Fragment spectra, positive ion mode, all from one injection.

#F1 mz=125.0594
top, 50-100%: m/z 69.0699 [C5H9+ (loss of C2O2)], 97.0647 [C6H9O+ (loss of CO)]
high, 20-50%: m/z 79.0542 [C6H7+ (loss of CH2O2)]
mid, 5-20%: m/z 55.0182 [C3H3O+ (loss of C4H6O)], 81.0698 [C6H9+ (loss of CO2)], 125.0596 [C7H9O2+ (precursor)]
low, 0-5%: m/z 55.0545 [C4H7+ (loss of C3H2O2)], 67.0543 [C5H7+ (loss of C2H2O2)], 68.9971, 76.0262, 83.0491
ID: Composition C7H9O2+; not identified further. RT = 3.0 min

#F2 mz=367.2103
top, 50-100%: m/z 285.1844 [C19H25O2+ (loss of CH6O4)], 303.1950 [C19H27O3+ (loss of CH2O2 + H2O)]
high, 20-50%: m/z 257.1898 [C18H25O+ (loss of C2H6O5)], 267.1740 [C19H23O+ (loss of CH8O5)]
mid, 5-20%: m/z 227.1432, 239.1787 [C18H23+ (loss of C2H8O6)], 243.1740 [C17H23O+ (loss of C3H8O5)], 273.1846 [C18H25O2+ (loss of C2H6O4)], 275.2005 [C18H27O2+ (loss of C2H4O4)], 312.0654, 349.2016 [C20H29O5+ (loss of H2O)]
low, 0-5%: m/z 133.1012 [C10H13+], 247.1322
ID: Composition C20H31O6+; not identified further. RT = 3.1 min

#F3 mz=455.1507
top, 50-100%: m/z 347.0945 [C12H20NaO10+ (loss of C7H8O)]
high, 20-50%: m/z 185.0420 [C6H10NaO5+], 455.1517 [C19H28NaO11+ (precursor)]
mid, 5-20%: m/z 293.0993 [C13H18NaO6+ (loss of C6H10O5)]
ID: Likely formula C19H28O11 ([M+Na]+, ion C19H28NaO11+). RT = 3.1 min.
Possible structures for C19H28O11 [M+Na]+ (probability): Cc1ccc(OC2OC(CO)C(O)C(O)C2OC2OC(CO)C(O)C(O)C2O)cc1 (in silico), p=11%; OCC1OC(OC2C(CO)OC(OCc3ccccc3)C(O)C2O)C(O)C(O)C1O, p=5%; none of these, p=84%

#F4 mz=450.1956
top, 50-100%: m/z 85.0285 [C4H5O2+], 91.0389 [C3H7O3+], 145.0495 [C6H9O4+], 163.0602 [C6H11O5+]
high, 20-50%: m/z 61.0287 [C2H5O2+], 97.0284 [C5H5O2+], 127.0391 [C6H7O3+]
mid, 5-20%: m/z 73.0285 [C3H5O2+], 159.0802, 175.0756 [C11H11O2+]
low, 0-5%: m/z 86.0963, 103.0388 [C4H7O3+]
ID: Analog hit: 2-(hydroxymethyl)-6-[[3,4,5-trihydroxy-6-(4-prop-2-enylphenoxy)oxan-2-yl]methoxy]oxane-3,4,5-triol | C=CCc1ccc(OC2OC(COC3OC(CO)C(O)C(O)C3O)C(O)C(O)C2O)cc1 | [M+NH4]+ | delta -26.0157 | -C2H2. Formula C19H28O11, [M+NH4]+. Treat the relationship as a lead only. RT = 3.1 min

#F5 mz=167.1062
top, 50-100%: m/z 121.1011 [C9H13+ (loss of CH2O2)]
high, 20-50%: m/z 84.9596, 93.0698 [C7H9+ (loss of C3H6O2)], 149.0960 [C10H13O+ (loss of H2O)], 167.1065 [C10H15O2+ (precursor)]
mid, 5-20%: m/z 57.0338 [C3H5O+ (loss of C7H10O)], 69.0699 [C5H9+ (loss of C5H6O2)], 75.0440 [C3H7O2+ (loss of C7H8)], 102.0218, 102.9701, 107.0855 [C8H11+ (loss of C2H4O2)], 125.9535
low, 0-5%: m/z 79.0541, 109.0648 [C7H9O+ (loss of C3H6O)], 111.1167, 125.9858, 139.1116, 143.9966
ID: Composition C10H15O2+; not identified further. RT = 3.2 min.
Possible structures for C10H14O2 [M+H]+ (probability): 3,6-dimethyl-3a,4,7,7a-tetrahydro-3H-1-benzofuran-2-one, CC1=CCC2C(C1)OC(=O)C2C, p=20%; Nepetalactone, CC1=COC(=O)C2C(C)CCC12, p=4%; CC1=CCC2C(C)C(=O)OCC12, p=3%; none of these, p=73%

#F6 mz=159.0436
top, 50-100%: m/z 131.0491 [C9H7O+ (loss of CO)], 159.0440 [C10H7O2+ (precursor)]
high, 20-50%: m/z 103.0541 [C8H7+ (loss of C2O2)], 104.0362
mid, 5-20%: m/z 58.0653, 106.9920, 113.0414, 116.0463, 117.9594, 125.0026, 127.0521, 135.0231
low, 0-5%: m/z 97.0074
ID: Composition C10H7O2+; not identified further. RT = 3.3 min.
Possible structures for C10H6O2 [M+H]+ (probability): 1,4-Naphthoquinone, O=C1C=CC(=O)c2ccccc21, p=30%; 1,2-Naphthoquinone, O=C1C=Cc2ccccc2C1=O, p=13%; 3-methylideneindene-1,2-dione, C=C1C(=O)C(=O)c2ccccc21, p=4%; none of these, p=53%

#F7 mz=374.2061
top, 50-100%: m/z 268.1653 [C13H22N3O3+ (loss of C7H6O)]
high, 20-50%: m/z 155.0815 [C7H11N2O2+], 374.2073 [C20H28N3O4+ (precursor)]
mid, 5-20%: m/z 86.0964 [C5H12N+], 137.0708 [C7H9N2O+], 181.1335 [C10H17N2O+ (loss of C10H11NO3)], 312.2074 [C19H26N3O+ (loss of CH2O3)], 356.1949
low, 0-5%: m/z 70.0652 [C4H8N+]
ID: Best ion formula, uncertain: C20H28N3O4+. This ion alone may not settle the call. RT = 3.3 min

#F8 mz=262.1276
top, 50-100%: m/z 174.1124 [C8H16NO3+ (loss of C3H4O3)], 220.1178 [C9H18NO5+ (loss of C2H2O)]
high, 20-50%: m/z 216.1229 [C10H18NO4+ (loss of CH2O2)]
mid, 5-20%: m/z 128.1068 [C7H14NO+ (loss of C4H6O5)], 131.0338 [C5H7O4+ (loss of C6H13NO2)], 144.1020 [C7H14NO2+ (loss of C4H6O4)]
low, 0-5%: m/z 88.0393 [C3H6NO2+ (loss of C8H14O4)], 156.1020
ID: Likely formula C11H19NO6 ([M+H]+, ion C11H20NO6+). RT = 3.4 min

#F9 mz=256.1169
top, 50-100%: m/z 198.1123 [C10H16NO3+ (loss of C2H2O2)], 210.1122 [C11H16NO3+ (loss of CH2O2)]
high, 20-50%: m/z 134.0963 [C9H12N+ (loss of C3H6O5)], 152.1070 [C9H14NO+ (loss of C3H4O4)], 238.1073 [C12H16NO4+ (loss of H2O)], 256.1175 [C12H18NO5+ (precursor)]
mid, 5-20%: m/z 85.0647 [C5H9O+ (loss of C7H9NO4)], 113.0707, 142.0497 [C6H8NO3+ (loss of C6H10O2)], 164.1068 [C10H14NO+ (loss of C2H4O4)], 171.0212, 187.0155, 192.1018 [C11H14NO2+ (loss of CH2O2 + H2O)], 215.0117
low, 0-5%: m/z 189.0320
ID: Likely formula C12H17NO5 ([M+H]+, ion C12H18NO5+). RT = 3.4 min

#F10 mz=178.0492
top, 50-100%: m/z 160.0392 [C9H6NO2+ (loss of H2O)]
high, 20-50%: m/z 134.0599 [C8H8NO+ (loss of CO2)], 155.0293, 178.0490 [C9H8NO3+ (precursor)]
mid, 5-20%: m/z 91.0541 [C7H7+ (loss of C2HNO3)], 119.0491 [C8H7O+ (loss of CHNO2)], 125.0188, 137.0185, 137.0684
low, 0-5%: m/z 121.1011, 149.0123, 156.0504
ID: Likely formula C9H7NO3 ([M+H]+, ion C9H8NO3+). RT = 3.4 min

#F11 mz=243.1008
top, 50-100%: m/z 133.0647 [C9H9O+ (loss of C6H6O2)], 149.0597 [C9H9O2+ (loss of C6H6O)]
high, 20-50%: m/z 123.0439 [C7H7O2+ (loss of C8H8O)], 201.0606
mid, 5-20%: m/z 107.0491 [C7H7O+ (loss of C8H8O2)], 169.0859, 202.0625, 243.1027 [C15H15O3+ (precursor)]
ID: Composition C15H15O3+; not identified further. RT = 3.5 min

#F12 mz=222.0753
top, 50-100%: m/z 121.0283 [C7H5O2+ (loss of C4H7NO2)], 222.0758 [C11H12NO4+ (precursor)]
high, 20-50%: m/z 176.0705 [C10H10NO2+ (loss of CH2O2)]
mid, 5-20%: m/z 139.9238, 157.9344
ID: Likely formula C11H11NO4 ([M+H]+, ion C11H12NO4+). RT = 3.6 min.
Possible structures for C11H11NO4 [M+H]+ (probability): Vulnibactin 2, CC1OC(c2ccccc2O)=NC1C(=O)O, p=39%; CC1(C(=O)O)COC(c2ccccc2O)=N1, p=23%; none of these, p=38%

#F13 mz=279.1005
top, 50-100%: m/z 261.0907 [C18H13O2+ (loss of H2O)]
high, 20-50%: m/z 107.0491 [C7H7O+ (loss of C11H8O2)], 251.1064 [C17H15O2+ (loss of CO)], 279.1002 [C18H15O3+ (precursor)]
mid, 5-20%: m/z 131.0490 [C9H7O+ (loss of C9H8O2)], 135.0439 [C8H7O2+ (loss of C10H8O)], 147.0441 [C9H7O2+ (loss of C9H8O)], 149.0231 [C8H5O3+ (loss of C10H10)], 210.0673, 233.0961 [C17H13O+ (loss of CH2O2)], 264.0791
low, 0-5%: m/z 145.0648, 157.0647 [C11H9O+ (loss of C7H6O2)], 223.0749
ID: Composition C18H15O3+; not identified further. RT = 3.7 min

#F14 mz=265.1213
top, 50-100%: m/z 107.0490 [C7H7O+ (loss of C11H10O)]
high, 20-50%: m/z 121.0647 [C8H9O+ (loss of C10H8O)], 133.0647 [C9H9O+ (loss of C9H8O)], 265.1234 [C18H17O2+ (precursor)]
mid, 5-20%: m/z 145.0646 [C10H9O+ (loss of C8H8O)], 149.0123, 171.0802 [C12H11O+ (loss of C6H6O)], 210.0676, 219.0804 [C16H11O+ (loss of C2H6O)], 223.0750 [C15H11O2+ (loss of C3H6)], 236.0831, 237.0906 [C16H13O2+ (loss of C2H4)], 247.1115 [C18H15O+ (loss of H2O)], 250.0984
low, 0-5%: m/z 157.0652, 179.0156, 201.0721, 247.0747
ID: Composition C18H17O2+; not identified further. RT = 3.7 min.
Possible structures (probability): 5,6,11,12-tetrahydrochrysene-2,8-diol, Oc1ccc2c(c1)CCC1=C2CCc2cc(O)ccc21 as [M+H]+, p=6%; 3'-methyl-2,2'-spirobi[1,3-dihydroindene]-1',5,5'-triol, CC1c2cc(O)ccc2C(O)C12Cc1ccc(O)cc1C2 as [M+H-H2O]+, p=4%; none of these, p=90%

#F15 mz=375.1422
top, 50-100%: m/z 237.1270 [C17H17O+ (loss of C3H6O6)], 311.1273 [C19H19O4+ (loss of CH2O2 + H2O)]
high, 20-50%: m/z 195.1171 [C15H15+ (loss of C5H8O7)], 219.1164 [C17H15+ (loss of C3H8O7)], 241.1224 [C16H17O2+ (loss of C4H6O5)], 255.1368 [C17H19O2+ (loss of C3H4O5)], 267.1382 [C18H19O2+ (loss of C2H4O5)], 283.1331 [C18H19O3+ (loss of C2H4O4)], 357.1318 [C20H21O6+ (loss of H2O)]
mid, 5-20%: m/z 166.8180, 197.1327 [C15H17+ (loss of C5H6O7)], 209.1321 [C16H17+ (loss of C4H6O7)], 239.1438 [C17H19O+ (loss of C3H4O6)], 265.1218 [C18H17O2+ (loss of C2H6O5)], 277.8261, 285.1478 [C18H21O3+ (loss of C2H2O4)], 293.1142, 329.1358
ID: Likely formula C20H22O7 ([M+H]+, ion C20H23O7+). RT = 3.8 min

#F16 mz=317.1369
top, 50-100%: m/z 107.0491 [C7H7O+], 133.0646 [C9H9O+ (loss of C9H12O4)]
high, 20-50%: m/z 187.0756 [C12H11O2+ (loss of C6H10O3)], 263.1065 [C18H15O2+ (loss of 3 H2O)], 281.1166 [C18H17O3+ (loss of 2 H2O)]
mid, 5-20%: m/z 81.0699 [C6H9+], 95.0858 [C7H11+], 107.0855 [C8H11+], 145.0649 [C10H9O+ (loss of C8H12O4)], 161.0594 [C10H9O2+ (loss of C8H12O3)], 205.0851 [C12H13O3+ (loss of C6H8O2)], 239.1053
low, 0-5%: m/z 56.9743, 67.9872, 248.9090
ID: Composition C18H21O5+; not identified further. RT = 3.8 min

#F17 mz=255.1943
top, 50-100%: m/z 95.0854 [C7H11+ (loss of C8H16O3)], 109.1011 [C8H13+ (loss of C7H14O3)], 237.1842 [C15H25O2+ (loss of H2O)]
high, 20-50%: m/z 81.0699 [C6H9+ (loss of C9H18O3)], 107.0856 [C8H11+ (loss of C7H16O3)], 121.1013 [C9H13+ (loss of C6H14O3)], 123.1163 [C9H15+ (loss of C6H12O3)], 139.1116 [C9H15O+ (loss of C6H12O2)], 157.1221 [C9H17O2+ (loss of C6H10O)]
mid, 5-20%: m/z 97.1013 [C7H13+ (loss of C8H14O3)], 111.1166 [C8H15+ (loss of C7H12O3)], 113.0709, 135.1167 [C10H15+ (loss of C5H12O3)], 137.1323 [C10H17+ (loss of C5H10O3)], 171.0213, 177.1637 [C13H21+ (loss of C2H6O3)], 187.0172, 215.0105
ID: Composition C15H27O3+; not identified further. RT = 3.8 min

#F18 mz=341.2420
top, 50-100%: m/z 154.1226 [C9H16NO+ (loss of C9H17NO3)], 171.1491 [C9H19N2O+ (loss of C9H14O3)]
mid, 5-20%: m/z 109.1013 [C8H13+], 305.2219 [C18H29N2O2+ (loss of 2 H2O)]
low, 0-5%: m/z 86.0962 [C5H12N+], 125.0961, 153.1386, 170.1178 [C9H16NO2+ (loss of C9H17NO2)], 172.1336, 233.1647, 306.2060
ID: Likely formula C18H32N2O4 ([M+H]+, ion C18H33N2O4+). RT = 3.9 min

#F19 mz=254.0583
top, 50-100%: m/z 156.0112 [C6H6NO2S+ (loss of C4H6N2O)]
high, 20-50%: m/z 108.0443 [C6H6NO+ (loss of C4H6N2O2S)], 254.0590 [C10H12N3O3S+ (precursor)]
mid, 5-20%: m/z 93.0573 [C6H7N+•], 99.0552 [C4H7N2O+ (loss of C6H5NO2S)], 147.0789 [C8H9N3+•], 160.0868 [C9H10N3+ (loss of CH2O3S)], 188.0817 [C10H10N3O+ (loss of H2O2S)]
low, 0-5%: m/z 68.0495, 92.0493 [C6H6N+ (loss of C4H6N2O3S)], 146.0712, 148.0867
ID: Likely formula C10H11N3O3S ([M+H]+, ion C10H12N3O3S+). Class: Benzene and substituted derivatives. RT = 4.0 min

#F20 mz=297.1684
top, 50-100%: m/z 101.0597 [C5H9O2+ (loss of C11H16O3)], 173.1324 [C13H17+ (loss of C3H8O5)], 175.1116 [C12H15O+ (loss of C4H10O4)], 215.1428 [C15H19O+ (loss of CH6O4)], 233.1533 [C15H21O2+ (loss of CH2O2 + H2O)], 237.1482 [C14H21O3+ (loss of C2H4O2)]
high, 20-50%: m/z 93.0697 [C7H9+], 95.0854 [C7H11+], 107.0855 [C8H11+ (loss of C8H14O5)], 109.1013 [C8H13+ (loss of C8H12O5)], 121.1011 [C9H13+ (loss of C7H12O5)], 133.1012 [C10H13+ (loss of C6H12O5)], 135.0804 [C9H11O+ (loss of C7H14O4)], 187.1484 [C14H19+ (loss of C2H6O5)], 251.1637 [C15H23O3+ (loss of CH2O2)], 261.1482 [C16H21O3+ (loss of 2 H2O)], 279.1582 [C16H23O4+ (loss of H2O)], 297.1667 [C16H25O5+ (precursor)]
ID: Composition C16H25O5+; not identified further. RT = 4.0 min

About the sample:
Source: Hylobates lar
Acquired on: Q Exactive
Preparation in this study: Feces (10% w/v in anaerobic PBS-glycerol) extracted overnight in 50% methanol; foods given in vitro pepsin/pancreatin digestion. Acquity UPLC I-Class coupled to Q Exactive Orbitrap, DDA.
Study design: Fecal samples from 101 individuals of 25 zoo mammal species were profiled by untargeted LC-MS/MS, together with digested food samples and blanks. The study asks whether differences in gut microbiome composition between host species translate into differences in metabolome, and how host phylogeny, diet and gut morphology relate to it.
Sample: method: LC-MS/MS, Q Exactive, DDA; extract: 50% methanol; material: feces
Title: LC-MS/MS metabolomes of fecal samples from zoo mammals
